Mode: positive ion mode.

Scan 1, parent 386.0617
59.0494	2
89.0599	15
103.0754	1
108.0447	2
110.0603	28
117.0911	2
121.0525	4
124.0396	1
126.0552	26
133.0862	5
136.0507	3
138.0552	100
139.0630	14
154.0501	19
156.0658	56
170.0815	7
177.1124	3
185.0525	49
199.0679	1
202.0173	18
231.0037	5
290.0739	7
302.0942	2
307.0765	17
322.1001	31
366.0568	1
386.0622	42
Ion C15H14F2N3O5S+, likely [M+H]+ of C15H13F2N3O5S; structure open. Retention time: 14.0 min.
Assigned peaks: 386.0622 precursor; 322.1001 C15H14F2N3O3+ (O2S lost); 307.0765 C14H11F2N3O3+•; 290.0739 C14H10F2N3O2+ (CH4O3S lost); 202.0173 C7H8NO4S+ (C8H6F2N2O lost); 185.0525 C8H7F2N2O+; 139.0630 C7H9NO2+•; 138.0552 C7H8NO2+; 126.0552 C6H8NO2+; 110.0603 C6H8NO+; 89.0599 C4H9O2+
Ranked candidates for C15H13F2N3O5S [M+H]+: COc1c(CS(=O)(=O)c2nc3ccc(OC(F)F)cc3[nH]2)[nH]ccc1=O (in silico), p=0.18; other, p=0.82

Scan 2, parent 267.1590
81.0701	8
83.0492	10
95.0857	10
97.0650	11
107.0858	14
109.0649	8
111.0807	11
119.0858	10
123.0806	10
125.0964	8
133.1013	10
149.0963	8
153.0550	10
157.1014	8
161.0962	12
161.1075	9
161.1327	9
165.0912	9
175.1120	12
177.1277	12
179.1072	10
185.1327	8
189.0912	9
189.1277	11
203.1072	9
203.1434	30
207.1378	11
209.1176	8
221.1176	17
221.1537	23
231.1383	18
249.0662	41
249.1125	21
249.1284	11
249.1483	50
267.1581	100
Composition C15H23O4+; not identified further. Retention time: 14.5 min.
Assigned peaks: 267.1581 precursor; 249.1483 C15H21O3+ (H2O lost); 231.1383 C15H19O2+ (2 H2O lost); 221.1537 C14H21O2+ (CH2O2 lost); 221.1176 C13H17O3+ (C2H6O lost); 209.1176 C12H17O3+ (C3H6O lost); 207.1378 C13H19O2+ (C2H4O2 lost); 203.1434 C14H19O+ (CH2O2 + H2O lost); 203.1072 C13H15O2+ (C2H8O2 lost); 189.1277 C13H17O+ (C2H6O3 lost); 189.0912 C12H13O2+ (C3H10O2 lost); 185.1327 C14H17+ (CH6O4 lost); 179.1072 C11H15O2+ (C4H8O2 lost); 177.1277 C12H17O+ (C3H6O3 lost); 175.1120 C12H15O+ (C3H8O3 lost); 165.0912 C10H13O2+ (C5H10O2 lost); 161.1327 C12H17+ (C3H6O4 lost); 161.0962 C11H13O+ (C4H10O3 lost); 157.1014 C12H13+ (C3H10O4 lost); 153.0550 C8H9O3+ (C7H14O lost); 149.0963 C10H13O+ (C5H10O3 lost); 133.1013 C10H13+ (C5H10O4 lost); 125.0964 C8H13O+ (C7H10O3 lost); 123.0806 C8H11O+ (C7H12O3 lost); 119.0858 C9H11+ (C6H12O4 lost); 111.0807 C7H11O+ (C8H12O3 lost); 109.0649 C7H9O+ (C8H14O3 lost); 107.0858 C8H11+ (C7H12O4 lost); 97.0650 C6H9O+ (C9H14O3 lost); 95.0857 C7H11+ (C8H12O4 lost); 83.0492 C5H7O+ (C10H16O3 lost); 81.0701 C6H9+ (C9H14O4 lost)

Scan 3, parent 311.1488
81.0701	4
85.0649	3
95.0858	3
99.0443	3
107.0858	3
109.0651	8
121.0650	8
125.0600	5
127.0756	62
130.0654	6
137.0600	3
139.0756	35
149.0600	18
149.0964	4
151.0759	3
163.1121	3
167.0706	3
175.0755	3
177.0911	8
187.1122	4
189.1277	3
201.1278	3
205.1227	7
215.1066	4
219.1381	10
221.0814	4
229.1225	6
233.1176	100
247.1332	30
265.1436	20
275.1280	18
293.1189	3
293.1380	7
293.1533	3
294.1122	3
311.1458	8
Ion C16H23O6+, likely [M+H]+ of C16H22O6; structure open. Retention time: 14.1 min.
Assigned peaks: 311.1458 precursor; 293.1380 C16H21O5+ (H2O lost); 275.1280 C16H19O4+ (2 H2O lost); 265.1436 C15H21O4+ (CH2O2 lost); 247.1332 C15H19O3+ (CH2O2 + H2O lost); 233.1176 C14H17O3+ (C2H6O3 lost); 229.1225 C15H17O2+ (CH6O4 lost); 221.0814 C12H13O4+ (C4H10O2 lost); 219.1381 C14H19O2+ (C2H4O4 lost); 215.1066 C14H15O2+ (C2H8O4 lost); 205.1227 C13H17O2+ (C3H6O4 lost); 187.1122 C13H15O+ (C3H8O5 lost); 177.0911 C11H13O2+ (C5H10O4 lost); 149.0964 C10H13O+ (C6H10O5 lost); 149.0600 C9H9O2+ (C7H14O4 lost); 139.0756 C8H11O2+ (C8H12O4 lost); 127.0756 C7H11O2+ (C9H12O4 lost); 125.0600 C7H9O2+ (C9H14O4 lost); 121.0650 C8H9O+ (C8H14O5 lost); 109.0651 C7H9O+; 81.0701 C6H9+

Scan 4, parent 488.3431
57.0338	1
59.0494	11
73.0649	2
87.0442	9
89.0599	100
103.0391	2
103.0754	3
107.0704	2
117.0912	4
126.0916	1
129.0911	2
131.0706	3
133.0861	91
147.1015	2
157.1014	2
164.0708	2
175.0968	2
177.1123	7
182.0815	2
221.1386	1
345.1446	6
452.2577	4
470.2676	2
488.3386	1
Ion C22H50NO10+, likely [M+NH4]+ of C22H46O10; structure open. Retention time: 15.1 min.
Assigned peaks: 488.3386 precursor; 177.1123 C8H17O4+; 133.0861 C6H13O3+; 117.0912 C6H13O2+; 89.0599 C4H9O2+; 87.0442 C4H7O2+; 59.0494 C3H7O+
Ranked candidates for C22H46O10 [M+NH4]+: CCCOCCOCCOCCOCCOCCOCCOCCOCCOCCOC, p=0.28; COCCOCCOCCOCCOCCOCCOCCOCCOCCOC(C)C, p=0.11; other, p=0.61

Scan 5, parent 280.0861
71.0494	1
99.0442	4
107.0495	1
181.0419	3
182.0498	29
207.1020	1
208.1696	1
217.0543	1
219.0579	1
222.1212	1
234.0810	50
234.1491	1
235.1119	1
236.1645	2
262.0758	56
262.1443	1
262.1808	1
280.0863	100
Ion C11H14N5O2S+, likely [M+H]+ of C11H13N5O2S; structure open. Retention time: 14.8 min.
Assigned peaks: 280.0863 precursor; 262.0758 C11H12N5OS+ (H2O lost); 234.0810 C10H12N5S+ (CH2O2 lost); 182.0498 C6H8N5S+ (C5H6O2 lost); 99.0442 C5H7O2+ (C6H7N5S lost)
Ranked candidates for C11H13N5O2S [M+H]+: CSc1nc(NCC=C(C)C(=O)O)c2[nH]cnc2n1 (in silico), p=0.22; other, p=0.78

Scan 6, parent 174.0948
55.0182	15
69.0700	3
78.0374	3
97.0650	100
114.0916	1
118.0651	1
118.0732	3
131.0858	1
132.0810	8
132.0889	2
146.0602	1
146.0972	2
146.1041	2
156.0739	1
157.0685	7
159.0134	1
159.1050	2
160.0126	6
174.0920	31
Composition C8H16NOS+; not identified further. Retention time: 14.9 min.
Assigned peaks: 157.0685 C8H13OS+ (NH3 lost); 97.0650 C6H9O+ (C2H7NS lost); 55.0182 C3H3O+ (C5H13NS lost)

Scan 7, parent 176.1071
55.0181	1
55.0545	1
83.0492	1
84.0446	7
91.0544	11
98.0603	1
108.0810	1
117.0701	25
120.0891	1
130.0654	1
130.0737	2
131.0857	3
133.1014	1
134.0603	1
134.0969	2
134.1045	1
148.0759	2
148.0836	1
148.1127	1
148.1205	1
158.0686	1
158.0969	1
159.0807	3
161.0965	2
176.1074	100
Ion C11H14NO+, likely [M+H]+ of C11H13NO; structure open. Retention time: 14.7 min.
Assigned peaks: 176.1074 precursor; 159.0807 C11H11O+ (NH3 lost); 148.0759 C9H10NO+ (C2H4 lost); 134.0969 C9H12N+ (C2H2O lost); 133.1014 C10H13+ (HNCO lost); 131.0857 C10H11+ (CH3NO lost); 117.0701 C9H9+ (C2H5NO lost); 98.0603 C5H8NO+ (C6H6 lost); 91.0544 C7H7+ (C4H7NO lost); 84.0446 C4H6NO+ (C7H8 lost)
Ranked candidates: O=C1CCC(Cc2ccccc2)N1 as [M+H]+, p=0.20; 4-amino-5-phenylpentanoic acid, NC(CCC(=O)O)Cc1ccccc1 as [M+H-H2O]+, p=0.03; other, p=0.77

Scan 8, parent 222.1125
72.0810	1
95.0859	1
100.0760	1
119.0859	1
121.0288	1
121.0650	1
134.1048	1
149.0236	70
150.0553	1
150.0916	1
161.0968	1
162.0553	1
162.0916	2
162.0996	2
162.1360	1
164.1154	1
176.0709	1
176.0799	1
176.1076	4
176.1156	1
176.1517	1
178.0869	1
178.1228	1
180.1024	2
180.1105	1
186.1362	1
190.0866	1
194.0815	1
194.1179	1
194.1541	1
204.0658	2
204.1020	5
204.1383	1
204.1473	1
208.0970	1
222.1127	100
Composition C12H16NO3+; not identified further. Retention time: 14.5 min.
Assigned peaks: 222.1127 precursor; 204.1020 C12H14NO2+ (H2O lost); 176.1076 C11H14NO+ (CH2O2 lost); 149.0236 C8H5O3+ (C4H11N lost)

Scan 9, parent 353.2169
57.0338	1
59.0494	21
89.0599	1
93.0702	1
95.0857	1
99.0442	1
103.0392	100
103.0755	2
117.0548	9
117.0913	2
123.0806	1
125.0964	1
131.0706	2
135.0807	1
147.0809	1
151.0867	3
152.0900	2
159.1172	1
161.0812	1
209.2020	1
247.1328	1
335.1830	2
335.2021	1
Composition C16H33O8+; not identified further. Retention time: 14.6 min.
Assigned peaks: 117.0548 C5H9O3+; 103.0392 C4H7O3+; 59.0494 C3H7O+

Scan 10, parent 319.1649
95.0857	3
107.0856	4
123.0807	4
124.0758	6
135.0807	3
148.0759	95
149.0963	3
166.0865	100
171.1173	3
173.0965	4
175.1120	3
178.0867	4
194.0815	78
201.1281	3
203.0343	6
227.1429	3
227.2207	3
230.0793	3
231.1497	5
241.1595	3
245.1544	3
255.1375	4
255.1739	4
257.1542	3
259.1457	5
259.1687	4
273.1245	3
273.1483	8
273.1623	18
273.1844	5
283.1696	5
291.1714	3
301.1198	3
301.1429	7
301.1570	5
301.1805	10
Ion C17H23N2O4+, likely [M+H]+ of C17H22N2O4; structure open. Retention time: 15.1 min.
Assigned peaks: 231.1497 C14H19N2O+ (C3H4O3 lost); 203.0343 C11H7O4+ (C6H16N2 lost); 194.0815 C10H12NO3+ (C7H11NO lost); 178.0867 C10H12NO2+ (C7H11NO2 lost); 166.0865 C9H12NO2+ (C8H11NO2 lost); 148.0759 C9H10NO+ (C8H13NO3 lost); 124.0758 C7H10NO+ (C10H13NO3 lost); 107.0856 C8H11+

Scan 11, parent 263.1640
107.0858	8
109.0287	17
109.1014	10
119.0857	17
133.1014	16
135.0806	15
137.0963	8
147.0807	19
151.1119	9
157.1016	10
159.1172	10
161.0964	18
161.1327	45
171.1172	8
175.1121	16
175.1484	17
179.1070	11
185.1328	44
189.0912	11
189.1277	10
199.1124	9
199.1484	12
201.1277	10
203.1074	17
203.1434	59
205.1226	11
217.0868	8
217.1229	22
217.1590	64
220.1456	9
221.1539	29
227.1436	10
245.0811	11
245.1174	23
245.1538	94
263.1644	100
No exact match. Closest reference: Terrecyclic Acid, C=C1C(=O)CC2C3CCC(C(=O)O)C12CC3(C)C ([M+H]+ 249.1485), shifted by +14.0157 (+CH2). (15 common, 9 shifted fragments) Likely C16H22O3, observed as [M+H]+. The link is tentative. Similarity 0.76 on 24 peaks. Retention time: 14.4 min.
Assigned peaks: 263.1644 precursor; 245.1538 C16H21O2+ (H2O lost); 227.1436 C16H19O+ (2 H2O lost); 221.1539 C14H21O2+ (C2H2O lost); 217.1590 C15H21O+ (CH2O2 lost); 203.1434 C14H19O+ (C2H4O2 lost); 199.1484 C15H19+ (CH2O2 + H2O lost); 189.1277 C13H17O+ (C3H6O2 lost); 189.0912 C12H13O2+ (C4H10O lost); 185.1328 C14H17+ (C2H6O3 lost); 179.1070 C11H15O2+ (C5H8O lost); 175.1484 C13H19+ (C3H4O3 lost); 175.1121 C12H15O+ (C4H8O2 lost); 171.1172 C13H15+ (C3H8O3 lost); 161.1327 C12H17+ (C4H6O3 lost); 161.0964 C11H13O+ (C5H10O2 lost); 159.1172 C12H15+ (C4H8O3 lost); 157.1016 C12H13+ (C4H10O3 lost); 147.0807 C10H11O+ (C6H12O2 lost); 137.0963 C9H13O+ (C7H10O2 lost); 133.1014 C10H13+ (C6H10O3 lost); 119.0857 C9H11+ (C7H12O3 lost); 109.1014 C8H13+ (C8H10O3 lost); 107.0858 C8H11+ (C8H12O3 lost)

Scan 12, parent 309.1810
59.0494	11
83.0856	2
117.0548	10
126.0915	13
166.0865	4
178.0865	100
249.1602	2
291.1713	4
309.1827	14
Composition C16H25N2O4+; not identified further. Retention time: 14.4 min.
Assigned peaks: 309.1827 precursor; 291.1713 C16H23N2O3+ (H2O lost); 178.0865 C10H12NO2+ (C6H13NO2 lost); 166.0865 C9H12NO2+ (C7H13NO2 lost); 126.0915 C7H12NO+ (C9H13NO3 lost); 117.0548 C5H9O3+ (C11H16N2O lost); 59.0494 C3H7O+

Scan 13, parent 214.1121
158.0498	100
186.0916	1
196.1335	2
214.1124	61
Ion C8H16N5S+, likely [M+H]+ of C8H15N5S; structure open. Retention time: 15.0 min.
Ranked candidates for C8H15N5S [M+H]+: Simetryn, CCNc1nc(NCC)nc(SC)n1, p=0.16; CSc1nc(N)nc(NC(C)(C)C)n1, p=0.15; other, p=0.69

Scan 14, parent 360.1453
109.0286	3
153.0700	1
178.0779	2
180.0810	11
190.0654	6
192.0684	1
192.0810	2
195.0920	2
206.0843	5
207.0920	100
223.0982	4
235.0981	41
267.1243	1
Ion C20H18N5O2+, likely [M+H]+ of C20H17N5O2; structure open. Retention time: 14.3 min.
Assigned peaks: 235.0981 C14H11N4+ (C6H7NO2 lost); 207.0920 C14H11N2+ (C6H7N3O2 lost); 190.0654 C14H8N+ (C6H10N4O2 lost); 180.0810 C13H10N+ (C7H8N4O2 lost)

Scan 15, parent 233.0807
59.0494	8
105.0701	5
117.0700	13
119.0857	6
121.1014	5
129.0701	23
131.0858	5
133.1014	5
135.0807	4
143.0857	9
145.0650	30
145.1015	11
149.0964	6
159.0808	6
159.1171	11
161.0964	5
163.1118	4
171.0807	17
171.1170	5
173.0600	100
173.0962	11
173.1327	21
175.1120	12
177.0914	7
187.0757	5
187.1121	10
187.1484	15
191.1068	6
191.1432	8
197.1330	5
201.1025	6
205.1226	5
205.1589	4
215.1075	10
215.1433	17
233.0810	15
Composition C13H13O4+; not identified further. Retention time: 14.9 min.
Assigned peaks: 233.0810 precursor; 187.0757 C12H11O2+ (CH2O2 lost); 177.0914 C11H13O2+ (C2O2 lost); 173.0600 C11H9O2+ (C2H4O2 lost); 171.0807 C12H11O+ (CH2O3 lost); 161.0964 C11H13O+ (C2O3 lost); 159.0808 C11H11O+ (C2H2O3 lost); 149.0964 C10H13O+ (C3O3 lost); 145.1015 C11H13+ (C2O4 lost); 145.0650 C10H9O+ (C3H4O3 lost); 143.0857 C11H11+ (C2H2O4 lost); 135.0807 C9H11O+ (C4H2O3 lost); 133.1014 C10H13+ (C3O4 lost); 131.0858 C10H11+ (C3H2O4 lost); 129.0701 C10H9+ (C3H4O4 lost); 119.0857 C9H11+ (C4H2O4 lost); 117.0700 C9H9+ (C4H4O4 lost); 105.0701 C8H9+ (C5H4O4 lost); 59.0494 C3H7O+ (C10H6O3 lost)

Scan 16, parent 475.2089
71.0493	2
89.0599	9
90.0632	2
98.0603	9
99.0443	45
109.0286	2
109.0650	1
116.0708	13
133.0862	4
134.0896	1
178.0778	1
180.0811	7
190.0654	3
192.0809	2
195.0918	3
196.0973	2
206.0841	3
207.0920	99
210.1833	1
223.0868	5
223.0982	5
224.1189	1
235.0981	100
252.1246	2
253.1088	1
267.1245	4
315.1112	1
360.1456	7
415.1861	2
Ion C25H27N6O4+, likely [M+H]+ of C25H26N6O4; structure open. Retention time: 14.3 min.
Assigned peaks: 360.1456 C20H18N5O2+ (C5H9NO2 lost); 235.0981 C14H11N4+; 223.0982 C13H11N4+; 223.0868 C14H11N2O+; 207.0920 C14H11N2+; 180.0811 C13H10N+; 116.0708 C5H10NO2+; 99.0443 C5H7O2+; 98.0603 C5H8NO+

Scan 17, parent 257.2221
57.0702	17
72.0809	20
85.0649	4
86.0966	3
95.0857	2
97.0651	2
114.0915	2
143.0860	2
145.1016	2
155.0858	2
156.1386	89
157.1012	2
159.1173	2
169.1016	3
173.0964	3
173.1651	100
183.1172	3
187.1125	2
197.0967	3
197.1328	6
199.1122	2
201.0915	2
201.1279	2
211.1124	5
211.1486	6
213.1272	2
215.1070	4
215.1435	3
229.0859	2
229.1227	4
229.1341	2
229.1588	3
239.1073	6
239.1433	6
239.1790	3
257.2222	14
Ion C14H29N2O2+, likely [M+H]+ of C14H28N2O2; structure open. Retention time: 15.0 min.
Assigned peaks: 257.2222 precursor; 173.1651 C9H21N2O+ (C5H8O lost); 156.1386 C9H18NO+ (C5H11NO lost); 85.0649 C5H9O+ (C9H20N2O lost); 72.0809 C4H10N+ (C10H19NO2 lost); 57.0702 C4H9+
Ranked candidates for C14H28N2O2 [M+H]+: 3-methyl-N-[4-(3-methylbutanoylamino)butyl]butanamide, CC(C)CC(=O)NCCCCNC(=O)CC(C)C, p=0.10; other, p=0.90

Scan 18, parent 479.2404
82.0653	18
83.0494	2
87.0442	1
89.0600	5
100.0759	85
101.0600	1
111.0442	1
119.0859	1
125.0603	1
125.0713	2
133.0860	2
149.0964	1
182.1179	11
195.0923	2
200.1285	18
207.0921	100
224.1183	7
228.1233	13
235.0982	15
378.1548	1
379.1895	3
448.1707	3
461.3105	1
Ion C25H31N6O4+, likely [M+H]+ of C25H30N6O4; structure open. Retention time: 14.1 min.
Assigned peaks: 235.0982 C14H11N4+; 228.1233 C11H18NO4+; 224.1183 C14H14N3+; 207.0921 C14H11N2+; 200.1285 C10H18NO3+; 182.1179 C10H16NO2+; 100.0759 C5H10NO+; 82.0653 C5H8N+

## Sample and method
Acquired on: Q Exactive HF
Study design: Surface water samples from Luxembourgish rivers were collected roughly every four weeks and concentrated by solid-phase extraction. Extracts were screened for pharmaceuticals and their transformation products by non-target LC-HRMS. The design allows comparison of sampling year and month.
Sample: extract: solid-phase extraction (HLB disk), acetonitrile/water 10:90; material: river surface water; method: LC-HRMS Q Exactive HF, positive mode; setting: river, Luxembourg monitoring
Data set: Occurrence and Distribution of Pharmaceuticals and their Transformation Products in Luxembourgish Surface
